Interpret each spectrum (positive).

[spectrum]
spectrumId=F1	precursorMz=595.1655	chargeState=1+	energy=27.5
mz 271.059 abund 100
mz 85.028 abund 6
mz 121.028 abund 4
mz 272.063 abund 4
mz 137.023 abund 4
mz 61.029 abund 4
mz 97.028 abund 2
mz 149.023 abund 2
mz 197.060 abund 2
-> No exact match. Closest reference: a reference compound, O=c1c(OC2OC(CO)C(O)C(O)C2O)c(-c2ccc(O)cc2)oc2cc(OC3OC(CO)C(O)C(O)C3O)cc(O)c12 ([M+H]+ 611.1607), shifted by -15.9949 (-O). So [M+H]+ of C27H30O15. Likely change: one oxygen fewer (a deoxy form). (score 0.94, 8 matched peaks).
Peaks:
- 61.029 C2H5O2+
- 85.028 C4H5O2+
- 97.028 C5H5O2+
- 121.028 C7H5O2+
- 137.023 C7H5O3+
- 149.023 C8H5O3+
- 197.060 C13H9O2+
- 271.059 C15H11O5+

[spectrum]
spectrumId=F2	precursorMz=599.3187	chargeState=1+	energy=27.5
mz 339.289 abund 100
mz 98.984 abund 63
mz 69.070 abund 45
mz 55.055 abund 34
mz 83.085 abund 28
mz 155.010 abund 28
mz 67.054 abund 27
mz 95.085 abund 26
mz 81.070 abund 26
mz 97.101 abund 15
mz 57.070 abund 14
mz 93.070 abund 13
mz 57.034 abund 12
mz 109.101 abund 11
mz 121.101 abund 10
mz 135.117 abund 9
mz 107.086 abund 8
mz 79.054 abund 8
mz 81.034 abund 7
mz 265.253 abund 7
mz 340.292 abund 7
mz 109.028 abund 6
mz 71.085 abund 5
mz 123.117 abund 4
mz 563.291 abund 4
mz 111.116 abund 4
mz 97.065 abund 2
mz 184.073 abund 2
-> [M+H]+ of LPI 18:1, C27H51O12P.
Peaks:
- 55.055 C4H7+
- 57.034 C3H5O+
- 57.070 C4H9+
- 67.054 C5H7+
- 69.070 C5H9+
- 71.085 C5H11+
- 79.054 C6H7+
- 81.034 C5H5O+
- 81.070 C6H9+
- 83.085 C6H11+
- 93.070 C7H9+
- 95.085 C7H11+
- 97.101 C7H13+
- 98.984 H4O4P+
- 107.086 C8H11+
- 109.028 C6H5O2+
- 109.101 C8H13+
- 121.101 C9H13+
- 123.117 C9H15+
- 135.117 C10H15+
- 155.010 C3H8O5P+
- 265.253 C18H33O+
- 339.289 C21H39O3+

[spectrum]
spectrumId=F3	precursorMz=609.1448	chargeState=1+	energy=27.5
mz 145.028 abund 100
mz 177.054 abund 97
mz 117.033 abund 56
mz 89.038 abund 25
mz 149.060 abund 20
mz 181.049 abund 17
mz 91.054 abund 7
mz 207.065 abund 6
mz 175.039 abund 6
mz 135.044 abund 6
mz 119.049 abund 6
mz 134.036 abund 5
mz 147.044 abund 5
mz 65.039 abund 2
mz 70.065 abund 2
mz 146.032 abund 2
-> Best ion formula, uncertain: C27H29O16+.
Peaks:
- 89.038 C7H5+
- 91.054 C7H7+
- 117.033 C8H5O+
- 119.049 C8H7O+
- 135.044 C8H7O2+
- 145.028 C9H5O2+
- 147.044 C9H7O2+
- 149.060 C9H9O2+
- 175.039 C10H7O3+
- 177.054 C10H9O3+
- 181.049 C9H9O4+
- 207.065 C11H11O4+

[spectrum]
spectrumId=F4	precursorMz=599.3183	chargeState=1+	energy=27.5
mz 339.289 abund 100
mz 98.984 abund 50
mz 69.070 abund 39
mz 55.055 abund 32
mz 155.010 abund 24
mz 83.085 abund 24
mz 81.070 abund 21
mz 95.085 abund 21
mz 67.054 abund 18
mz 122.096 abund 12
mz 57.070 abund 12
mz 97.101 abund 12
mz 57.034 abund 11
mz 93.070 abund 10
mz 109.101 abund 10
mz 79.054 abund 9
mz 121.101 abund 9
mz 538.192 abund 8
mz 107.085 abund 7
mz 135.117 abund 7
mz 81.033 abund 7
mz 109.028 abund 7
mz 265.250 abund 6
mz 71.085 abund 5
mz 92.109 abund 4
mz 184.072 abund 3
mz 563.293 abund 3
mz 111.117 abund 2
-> [M+H]+ of LPI 18:1, C27H51O12P.
Peaks:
- 55.055 C4H7+
- 57.034 C3H5O+
- 57.070 C4H9+
- 67.054 C5H7+
- 69.070 C5H9+
- 71.085 C5H11+
- 79.054 C6H7+
- 81.033 C5H5O+
- 81.070 C6H9+
- 83.085 C6H11+
- 93.070 C7H9+
- 95.085 C7H11+
- 97.101 C7H13+
- 98.984 H4O4P+
- 107.085 C8H11+
- 109.028 C6H5O2+
- 109.101 C8H13+
- 121.101 C9H13+
- 135.117 C10H15+
- 155.010 C3H8O5P+
- 339.289 C21H39O3+

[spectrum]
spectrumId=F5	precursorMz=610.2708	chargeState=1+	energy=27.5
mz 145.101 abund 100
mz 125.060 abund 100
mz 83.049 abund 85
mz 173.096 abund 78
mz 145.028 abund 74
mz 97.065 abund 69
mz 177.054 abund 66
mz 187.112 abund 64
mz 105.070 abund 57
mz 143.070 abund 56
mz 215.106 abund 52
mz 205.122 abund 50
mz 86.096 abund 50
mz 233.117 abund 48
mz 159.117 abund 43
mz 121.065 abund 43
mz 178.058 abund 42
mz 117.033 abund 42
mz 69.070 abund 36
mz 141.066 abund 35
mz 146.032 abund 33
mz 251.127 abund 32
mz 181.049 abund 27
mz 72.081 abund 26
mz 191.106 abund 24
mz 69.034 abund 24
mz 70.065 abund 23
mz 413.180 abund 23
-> Best ion formula, uncertain: C26H44NO15+.
Peaks:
- 69.034 C4H5O+
- 69.070 C5H9+
- 83.049 C5H7O+
- 97.065 C6H9O+
- 105.070 C8H9+
- 117.033 C8H5O+
- 121.065 C8H9O+
- 125.060 C7H9O2+
- 143.070 C7H11O3+
- 145.028 C9H5O2+
- 145.101 C11H13+
- 159.117 C12H15+
- 173.096 C12H13O+
- 177.054 C10H9O3+
- 181.049 C9H9O4+
- 187.112 C13H15O+
- 191.106 C12H15O2+
- 205.122 C13H17O2+
- 215.106 C14H15O2+
- 233.117 C14H17O3+
- 251.127 C14H19O4+
- 413.180 C20H29O9+

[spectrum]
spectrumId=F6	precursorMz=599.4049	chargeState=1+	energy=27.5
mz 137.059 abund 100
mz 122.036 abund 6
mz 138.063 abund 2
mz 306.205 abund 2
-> Composition C35H55N2O6+; not identified further.
Peaks:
- 137.059 C8H9O2+

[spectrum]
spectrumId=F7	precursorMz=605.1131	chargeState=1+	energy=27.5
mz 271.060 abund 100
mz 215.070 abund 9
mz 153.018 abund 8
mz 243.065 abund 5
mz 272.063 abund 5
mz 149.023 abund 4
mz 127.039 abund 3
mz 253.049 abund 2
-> Composition C27H25O16+; not identified further. Likely class: Isoflavonoids.
Peaks:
- 149.023 C8H5O3+
- 153.018 C7H5O4+
- 215.070 C13H11O3+
- 243.065 C14H11O4+
- 271.060 C15H11O5+

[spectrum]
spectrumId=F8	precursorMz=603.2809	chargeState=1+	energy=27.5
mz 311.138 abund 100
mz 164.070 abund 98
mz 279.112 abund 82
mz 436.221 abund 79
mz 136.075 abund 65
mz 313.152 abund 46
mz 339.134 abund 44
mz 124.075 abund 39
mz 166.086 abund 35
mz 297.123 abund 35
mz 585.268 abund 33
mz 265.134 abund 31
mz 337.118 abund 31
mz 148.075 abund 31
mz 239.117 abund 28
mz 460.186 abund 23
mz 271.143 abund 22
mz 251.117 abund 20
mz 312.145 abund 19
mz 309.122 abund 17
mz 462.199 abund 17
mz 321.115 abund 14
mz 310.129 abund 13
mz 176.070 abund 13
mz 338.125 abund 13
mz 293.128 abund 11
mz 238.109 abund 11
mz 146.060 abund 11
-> Likely formula C33H38N4O7 ([M+H]+, ion C33H39N4O7+). Likely class: Tetrapyrroles and derivatives.
Peaks:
- 124.075 C7H10NO+
- 136.075 C8H10NO+
- 146.060 C9H8NO+
- 148.075 C9H10NO+
- 164.070 C9H10NO2+
- 166.086 C9H12NO2+
- 176.070 C10H10NO2+
- 239.117 C15H15N2O+
- 251.117 C16H15N2O+
- 265.134 C17H17N2O+
- 271.143 C16H19N2O2+
- 279.112 C17H15N2O2+
- 293.128 C18H17N2O2+
- 297.123 C17H17N2O3+
- 309.122 C18H17N2O3+
- 310.129 C15H20NO6+
- 311.138 C18H19N2O3+
- 312.145 C15H22NO6+
- 313.152 C15H23NO6+•
- 321.115 C23H15NO+•
- 337.118 C19H17N2O4+
- 338.125 C19H18N2O4+•
- 339.134 C19H19N2O4+
- 436.221 C25H30N3O4+
- 460.186 C26H26N3O5+
- 585.268 C33H37N4O6+ (loss of H2O)
Candidates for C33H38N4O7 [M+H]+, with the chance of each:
- C=CC1=C(C)C(CC2=NC(=C3c4[nH]c(CC5NC(=O)C(C)=C5CC)c(C)c4C(=O)C3C(=O)O)C(CCC(=O)O)C2C)NC1=O, p=0.44
- C=CC1=C(C)C(Cc2[nH]c(C=C3N=C(C(O)C4NC(=O)C(C)=C4C=C)C(C)=C3CCC(=O)O)c(CCC(=O)O)c2C)NC1=O (in silico), p=0.03
- something else, p=0.53

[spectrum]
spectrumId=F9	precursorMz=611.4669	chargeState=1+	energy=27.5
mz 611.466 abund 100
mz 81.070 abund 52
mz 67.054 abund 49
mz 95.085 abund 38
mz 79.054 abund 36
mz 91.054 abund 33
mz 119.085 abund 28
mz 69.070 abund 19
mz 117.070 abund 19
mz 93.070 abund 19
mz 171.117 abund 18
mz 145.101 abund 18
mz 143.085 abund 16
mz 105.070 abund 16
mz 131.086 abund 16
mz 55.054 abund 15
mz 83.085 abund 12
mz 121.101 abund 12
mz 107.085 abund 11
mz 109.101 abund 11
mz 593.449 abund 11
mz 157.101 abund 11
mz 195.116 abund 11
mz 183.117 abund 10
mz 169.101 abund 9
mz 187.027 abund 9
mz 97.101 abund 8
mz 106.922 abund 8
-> Composition C39H63O5+; not identified further.
Peaks:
- 55.054 C4H7+
- 67.054 C5H7+
- 69.070 C5H9+
- 79.054 C6H7+
- 81.070 C6H9+
- 83.085 C6H11+
- 91.054 C7H7+
- 93.070 C7H9+
- 95.085 C7H11+
- 97.101 C7H13+
- 105.070 C8H9+
- 107.085 C8H11+
- 109.101 C8H13+
- 117.070 C9H9+
- 119.085 C9H11+
- 121.101 C9H13+
- 131.086 C10H11+
- 143.085 C11H11+
- 145.101 C11H13+
- 157.101 C12H13+
- 169.101 C13H13+
- 171.117 C13H15+
- 183.117 C14H15+
- 195.116 C15H15+
- 611.466 C39H63O5+ (precursor)

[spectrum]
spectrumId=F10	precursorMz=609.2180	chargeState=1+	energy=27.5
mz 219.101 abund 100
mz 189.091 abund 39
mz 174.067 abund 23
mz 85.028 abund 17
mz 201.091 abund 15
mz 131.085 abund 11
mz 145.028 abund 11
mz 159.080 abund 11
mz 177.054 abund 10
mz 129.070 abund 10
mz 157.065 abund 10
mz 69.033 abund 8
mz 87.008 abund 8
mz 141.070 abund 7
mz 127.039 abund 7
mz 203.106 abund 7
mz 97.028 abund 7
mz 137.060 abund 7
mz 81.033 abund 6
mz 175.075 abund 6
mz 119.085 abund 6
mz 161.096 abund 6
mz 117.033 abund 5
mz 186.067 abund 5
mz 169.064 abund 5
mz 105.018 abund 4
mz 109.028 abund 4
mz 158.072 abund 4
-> Composition C29H37O14+; not identified further. Likely class: Lignan glycosides.
Peaks:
- 69.033 C4H5O+
- 81.033 C5H5O+
- 85.028 C4H5O2+
- 87.008 C3H3O3+
- 97.028 C5H5O2+
- 105.018 C3H5O4+
- 109.028 C6H5O2+
- 117.033 C8H5O+
- 119.085 C9H11+
- 127.039 C6H7O3+
- 129.070 C10H9+
- 131.085 C10H11+
- 137.060 C8H9O2+
- 141.070 C11H9+
- 145.028 C9H5O2+
- 157.065 C11H9O+
- 159.080 C11H11O+
- 161.096 C11H13O+
- 169.064 C12H9O+
- 174.067 C11H10O2+•
- 175.075 C11H11O2+
- 177.054 C10H9O3+
- 189.091 C12H13O2+
- 201.091 C13H13O2+
- 203.106 C13H15O2+
- 219.101 C13H15O3+

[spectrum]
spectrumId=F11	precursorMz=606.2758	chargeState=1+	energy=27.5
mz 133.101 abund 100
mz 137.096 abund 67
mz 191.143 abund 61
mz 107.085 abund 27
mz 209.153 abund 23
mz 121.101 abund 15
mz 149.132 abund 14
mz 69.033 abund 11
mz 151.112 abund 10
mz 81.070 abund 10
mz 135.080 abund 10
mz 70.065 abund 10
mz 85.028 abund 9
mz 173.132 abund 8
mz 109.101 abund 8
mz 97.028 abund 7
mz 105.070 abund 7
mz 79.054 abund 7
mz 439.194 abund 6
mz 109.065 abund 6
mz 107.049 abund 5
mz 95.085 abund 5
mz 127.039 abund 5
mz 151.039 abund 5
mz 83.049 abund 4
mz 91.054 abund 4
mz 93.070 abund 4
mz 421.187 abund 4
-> Likely formula C27H40O14 ([M+NH4]+, ion C27H44NO14+). Likely class: Fatty Acyls.
Peaks:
- 69.033 C4H5O+
- 79.054 C6H7+
- 81.070 C6H9+
- 83.049 C5H7O+
- 85.028 C4H5O2+
- 91.054 C7H7+
- 93.070 C7H9+
- 95.085 C7H11+
- 97.028 C5H5O2+
- 105.070 C8H9+
- 107.049 C7H7O+
- 107.085 C8H11+
- 109.065 C7H9O+
- 109.101 C8H13+
- 121.101 C9H13+
- 127.039 C6H7O3+
- 133.101 C10H13+
- 135.080 C9H11O+
- 137.096 C9H13O+
- 149.132 C11H17+
- 151.039 C8H7O3+
- 151.112 C10H15O+
- 173.132 C13H17+
- 191.143 C13H19O+
- 209.153 C13H21O2+
- 439.194 C22H31O9+
Candidates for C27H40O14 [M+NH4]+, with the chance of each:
- CC1=CC(=O)CC(C)(C)C1C=CC(C)OC1OC(COC(=O)CC(=O)O)C(O)C(O)C1OC1OCC(O)(CO)C1O (in silico), p=0.12
- something else, p=0.88

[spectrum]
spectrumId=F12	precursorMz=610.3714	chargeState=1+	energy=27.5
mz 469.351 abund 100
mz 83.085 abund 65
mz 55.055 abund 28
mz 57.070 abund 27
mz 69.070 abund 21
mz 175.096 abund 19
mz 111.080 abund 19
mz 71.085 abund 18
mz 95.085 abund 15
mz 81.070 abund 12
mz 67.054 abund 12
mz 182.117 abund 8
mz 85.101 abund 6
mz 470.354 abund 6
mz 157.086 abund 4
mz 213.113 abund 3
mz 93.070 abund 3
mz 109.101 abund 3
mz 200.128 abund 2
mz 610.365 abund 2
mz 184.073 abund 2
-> Composition C29H57NO10P+; not identified further. Likely class: Glycerophospholipids.
Peaks:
- 55.055 C4H7+
- 57.070 C4H9+
- 67.054 C5H7+
- 69.070 C5H9+
- 71.085 C5H11+
- 81.070 C6H9+
- 83.085 C6H11+
- 85.101 C6H13+
- 95.085 C7H11+
- 111.080 C7H11O+
- 175.096 C8H15O4+
- 182.117 C10H16NO2+
- 469.351 C27H49O6+
- 610.365 C29H57NO10P+ (precursor)

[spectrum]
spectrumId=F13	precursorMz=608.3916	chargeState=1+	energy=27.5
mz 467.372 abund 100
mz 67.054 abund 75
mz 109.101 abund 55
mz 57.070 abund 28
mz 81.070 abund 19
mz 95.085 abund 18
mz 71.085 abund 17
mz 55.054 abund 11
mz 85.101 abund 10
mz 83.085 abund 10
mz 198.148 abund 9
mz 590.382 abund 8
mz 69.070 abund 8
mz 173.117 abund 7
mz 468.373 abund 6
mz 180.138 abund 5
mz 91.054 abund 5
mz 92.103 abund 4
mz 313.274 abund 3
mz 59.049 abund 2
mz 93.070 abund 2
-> Composition C30H59NO9P+; not identified further. Likely class: Glycerophospholipids.
Peaks:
- 55.054 C4H7+
- 57.070 C4H9+
- 67.054 C5H7+
- 69.070 C5H9+
- 71.085 C5H11+
- 81.070 C6H9+
- 83.085 C6H11+
- 85.101 C6H13+
- 91.054 C7H7+
- 95.085 C7H11+
- 109.101 C8H13+
- 173.117 C9H17O3+
- 180.138 C11H18NO+
- 198.148 C11H20NO2+
- 467.372 C28H51O5+
- 590.382 C30H57NO8P+ (loss of H2O)

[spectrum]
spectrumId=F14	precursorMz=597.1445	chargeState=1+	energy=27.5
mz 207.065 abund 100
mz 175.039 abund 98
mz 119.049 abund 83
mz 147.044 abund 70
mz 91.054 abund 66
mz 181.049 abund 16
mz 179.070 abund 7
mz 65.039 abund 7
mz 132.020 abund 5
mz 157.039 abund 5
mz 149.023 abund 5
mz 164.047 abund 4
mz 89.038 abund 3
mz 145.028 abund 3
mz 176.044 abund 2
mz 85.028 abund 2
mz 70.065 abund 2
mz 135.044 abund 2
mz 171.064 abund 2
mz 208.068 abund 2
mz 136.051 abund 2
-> The ion is best explained as C26H29O16+.
Peaks:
- 65.039 C5H5+
- 91.054 C7H7+
- 119.049 C8H7O+
- 147.044 C9H7O2+
- 149.023 C8H5O3+
- 175.039 C10H7O3+
- 179.070 C10H11O3+
- 181.049 C9H9O4+
- 207.065 C11H11O4+

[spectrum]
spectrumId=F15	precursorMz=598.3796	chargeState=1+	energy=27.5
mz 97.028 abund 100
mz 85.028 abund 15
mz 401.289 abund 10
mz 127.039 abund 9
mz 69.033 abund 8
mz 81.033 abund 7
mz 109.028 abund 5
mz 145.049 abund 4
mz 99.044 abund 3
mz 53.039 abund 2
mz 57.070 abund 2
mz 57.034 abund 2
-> Likely formula C28H52O12 ([M+NH4]+, ion C28H56NO12+).
Peaks:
- 69.033 C4H5O+
- 81.033 C5H5O+
- 85.028 C4H5O2+
- 97.028 C5H5O2+
- 109.028 C6H5O2+
- 127.039 C6H7O3+
- 145.049 C6H9O4+
- 401.289 C22H41O6+

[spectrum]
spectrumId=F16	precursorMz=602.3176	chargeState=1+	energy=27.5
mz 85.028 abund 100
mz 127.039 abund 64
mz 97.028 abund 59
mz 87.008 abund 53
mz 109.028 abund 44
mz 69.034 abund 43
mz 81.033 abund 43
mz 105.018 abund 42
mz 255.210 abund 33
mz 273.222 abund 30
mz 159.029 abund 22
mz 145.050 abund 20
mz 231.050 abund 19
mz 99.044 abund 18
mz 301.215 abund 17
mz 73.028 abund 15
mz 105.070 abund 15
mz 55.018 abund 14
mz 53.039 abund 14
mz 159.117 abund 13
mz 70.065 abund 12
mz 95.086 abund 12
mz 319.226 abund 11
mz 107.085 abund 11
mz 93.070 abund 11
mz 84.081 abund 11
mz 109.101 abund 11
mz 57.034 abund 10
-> Likely formula C29H44O12 ([M+NH4]+, ion C29H48NO12+). Likely class: Prenol lipids.
Peaks:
- 53.039 C4H5+
- 55.018 C3H3O+
- 57.034 C3H5O+
- 69.034 C4H5O+
- 73.028 C3H5O2+
- 81.033 C5H5O+
- 85.028 C4H5O2+
- 87.008 C3H3O3+
- 93.070 C7H9+
- 95.086 C7H11+
- 97.028 C5H5O2+
- 99.044 C5H7O2+
- 105.018 C3H5O4+
- 105.070 C8H9+
- 107.085 C8H11+
- 109.028 C6H5O2+
- 109.101 C8H13+
- 127.039 C6H7O3+
- 145.050 C6H9O4+
- 159.029 C6H7O5+
- 159.117 C12H15+
- 231.050 C9H11O7+
- 255.210 C19H27+
- 273.222 C19H29O+
- 301.215 C20H29O2+
- 319.226 C20H31O3+

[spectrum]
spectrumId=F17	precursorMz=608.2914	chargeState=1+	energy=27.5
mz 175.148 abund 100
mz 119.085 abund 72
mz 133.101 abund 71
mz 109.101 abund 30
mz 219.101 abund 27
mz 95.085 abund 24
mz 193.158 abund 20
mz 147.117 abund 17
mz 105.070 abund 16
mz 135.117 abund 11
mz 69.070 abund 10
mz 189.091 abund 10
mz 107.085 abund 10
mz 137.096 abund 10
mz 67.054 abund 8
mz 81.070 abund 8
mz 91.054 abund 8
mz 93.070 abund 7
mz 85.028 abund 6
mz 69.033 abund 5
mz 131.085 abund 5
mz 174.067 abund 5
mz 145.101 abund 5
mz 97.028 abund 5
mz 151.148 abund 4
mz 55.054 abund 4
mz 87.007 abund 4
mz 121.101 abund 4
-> Likely formula C27H42O14 ([M+NH4]+, ion C27H46NO14+).
Peaks:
- 55.054 C4H7+
- 67.054 C5H7+
- 69.033 C4H5O+
- 69.070 C5H9+
- 81.070 C6H9+
- 85.028 C4H5O2+
- 87.007 C3H3O3+
- 91.054 C7H7+
- 93.070 C7H9+
- 95.085 C7H11+
- 97.028 C5H5O2+
- 105.070 C8H9+
- 107.085 C8H11+
- 109.101 C8H13+
- 119.085 C9H11+
- 121.101 C9H13+
- 131.085 C10H11+
- 133.101 C10H13+
- 135.117 C10H15+
- 137.096 C9H13O+
- 145.101 C11H13+
- 147.117 C11H15+
- 151.148 C11H19+
- 175.148 C13H19+
- 189.091 C12H13O2+
- 193.158 C13H21O+
- 219.101 C13H15O3+

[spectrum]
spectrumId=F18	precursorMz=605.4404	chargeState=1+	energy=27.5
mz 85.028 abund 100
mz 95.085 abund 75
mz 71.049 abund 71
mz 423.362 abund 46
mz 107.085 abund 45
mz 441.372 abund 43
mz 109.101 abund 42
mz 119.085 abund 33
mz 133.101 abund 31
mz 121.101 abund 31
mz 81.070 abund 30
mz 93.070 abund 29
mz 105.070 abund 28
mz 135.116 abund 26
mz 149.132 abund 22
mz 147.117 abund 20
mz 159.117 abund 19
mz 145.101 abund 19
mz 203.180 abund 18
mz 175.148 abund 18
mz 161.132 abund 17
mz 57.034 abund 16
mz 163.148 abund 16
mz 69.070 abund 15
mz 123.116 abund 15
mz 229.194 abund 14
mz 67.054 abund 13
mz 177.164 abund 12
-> Composition C36H61O7+; not identified further.
Peaks:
- 57.034 C3H5O+
- 67.054 C5H7+
- 69.070 C5H9+
- 71.049 C4H7O+
- 81.070 C6H9+
- 85.028 C4H5O2+
- 93.070 C7H9+
- 95.085 C7H11+
- 105.070 C8H9+
- 107.085 C8H11+
- 109.101 C8H13+
- 119.085 C9H11+
- 121.101 C9H13+
- 123.116 C9H15+
- 133.101 C10H13+
- 135.116 C10H15+
- 145.101 C11H13+
- 147.117 C11H15+
- 149.132 C11H17+
- 159.117 C12H15+
- 161.132 C12H17+
- 163.148 C12H19+
- 175.148 C13H19+
- 177.164 C13H21+
- 203.180 C15H23+
- 229.194 C17H25+
- 423.362 C30H47O+
- 441.372 C30H49O2+

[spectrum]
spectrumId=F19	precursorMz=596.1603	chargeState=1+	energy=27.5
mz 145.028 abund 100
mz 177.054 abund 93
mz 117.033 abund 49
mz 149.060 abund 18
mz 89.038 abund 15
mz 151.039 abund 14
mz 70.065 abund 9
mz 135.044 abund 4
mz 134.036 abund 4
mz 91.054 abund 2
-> Composition C26H30NO15+; not identified further.
Peaks:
- 89.038 C7H5+
- 117.033 C8H5O+
- 145.028 C9H5O2+
- 149.060 C9H9O2+
- 151.039 C8H7O3+
- 177.054 C10H9O3+

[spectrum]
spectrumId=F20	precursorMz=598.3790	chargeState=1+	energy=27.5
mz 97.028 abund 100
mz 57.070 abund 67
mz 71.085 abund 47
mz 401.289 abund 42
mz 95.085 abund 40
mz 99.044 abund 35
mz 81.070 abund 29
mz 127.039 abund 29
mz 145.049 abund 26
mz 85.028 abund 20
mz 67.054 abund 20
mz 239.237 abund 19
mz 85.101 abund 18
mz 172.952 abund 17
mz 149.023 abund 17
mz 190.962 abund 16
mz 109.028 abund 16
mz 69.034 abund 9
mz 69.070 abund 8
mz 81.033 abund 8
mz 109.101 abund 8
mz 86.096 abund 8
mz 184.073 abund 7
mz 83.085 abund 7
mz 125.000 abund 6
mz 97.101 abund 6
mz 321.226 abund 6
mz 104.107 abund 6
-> Likely formula C28H52O12 ([M+NH4]+, ion C28H56NO12+).
Peaks:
- 57.070 C4H9+
- 67.054 C5H7+
- 69.034 C4H5O+
- 69.070 C5H9+
- 71.085 C5H11+
- 81.033 C5H5O+
- 81.070 C6H9+
- 83.085 C6H11+
- 85.028 C4H5O2+
- 85.101 C6H13+
- 95.085 C7H11+
- 97.028 C5H5O2+
- 97.101 C7H13+
- 99.044 C5H7O2+
- 109.028 C6H5O2+
- 109.101 C8H13+
- 127.039 C6H7O3+
- 145.049 C6H9O4+
- 149.023 C8H5O3+
- 239.237 C16H31O+
- 321.226 C16H33O6+
- 401.289 C22H41O6+
Candidates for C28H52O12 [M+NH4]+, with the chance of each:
- alpha,alpha'-Trehalose 6-palmitate, CCCCCCCCCCCCCCCC(=O)OCC1OC(OC2OC(CO)C(O)C(O)C2O)C(O)C(O)C1O, p=0.05
- CCCCCCCCCCCCCCCC(=O)OC1C(CO)OC(OC2(CO)OC(CO)C(O)C2O)C(O)C1O, p=0.04
- CCCCCCCCCCCCCCCC(=O)OCC1OC(OC2C(CO)OC(O)C(O)C2O)C(O)C(O)C1O, p=0.04
- CCCCCCCCCCCCCCCC(=O)OCC1OC(OC2(CO)OC(CO)C(O)C2O)C(O)C(O)C1O, p=0.04
- something else, p=0.83

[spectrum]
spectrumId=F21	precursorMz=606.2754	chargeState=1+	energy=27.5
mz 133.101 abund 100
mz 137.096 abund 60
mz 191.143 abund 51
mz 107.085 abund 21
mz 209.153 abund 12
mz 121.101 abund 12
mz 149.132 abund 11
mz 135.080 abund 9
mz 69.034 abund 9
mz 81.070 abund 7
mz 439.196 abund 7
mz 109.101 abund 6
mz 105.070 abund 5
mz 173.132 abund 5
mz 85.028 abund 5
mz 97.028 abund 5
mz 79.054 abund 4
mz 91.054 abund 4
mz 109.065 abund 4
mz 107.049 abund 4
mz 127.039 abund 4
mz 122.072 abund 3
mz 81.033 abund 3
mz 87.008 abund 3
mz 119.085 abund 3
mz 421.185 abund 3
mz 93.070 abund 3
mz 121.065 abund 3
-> Likely formula C27H40O14 ([M+NH4]+, ion C27H44NO14+). Likely class: Fatty Acyls.
Peaks:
- 69.034 C4H5O+
- 79.054 C6H7+
- 81.070 C6H9+
- 85.028 C4H5O2+
- 91.054 C7H7+
- 97.028 C5H5O2+
- 105.070 C8H9+
- 107.085 C8H11+
- 109.065 C7H9O+
- 109.101 C8H13+
- 121.101 C9H13+
- 133.101 C10H13+
- 135.080 C9H11O+
- 137.096 C9H13O+
- 149.132 C11H17+
- 173.132 C13H17+
- 191.143 C13H19O+
- 209.153 C13H21O2+
- 439.196 C22H31O9+
Candidates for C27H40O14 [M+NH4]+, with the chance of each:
- CC1=CC(=O)CC(C)(C)C1C=CC(C)OC1OC(COC(=O)CC(=O)O)C(O)C(O)C1OC1OCC(O)(CO)C1O (in silico), p=0.12
- something else, p=0.88

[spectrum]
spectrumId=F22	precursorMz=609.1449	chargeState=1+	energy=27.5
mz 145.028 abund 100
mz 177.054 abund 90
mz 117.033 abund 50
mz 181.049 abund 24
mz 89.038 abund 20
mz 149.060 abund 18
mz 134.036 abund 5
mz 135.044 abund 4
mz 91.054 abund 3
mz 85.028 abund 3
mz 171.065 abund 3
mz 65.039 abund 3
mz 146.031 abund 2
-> Best ion formula, uncertain: C27H29O16+.
Peaks:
- 89.038 C7H5+
- 117.033 C8H5O+
- 135.044 C8H7O2+
- 145.028 C9H5O2+
- 149.060 C9H9O2+
- 177.054 C10H9O3+
- 181.049 C9H9O4+

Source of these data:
Source given for the study: Glycine max
Instrument: Q Exactive
Title: Reference metabolome of Glycine max, several tissues, redundant spectra removed
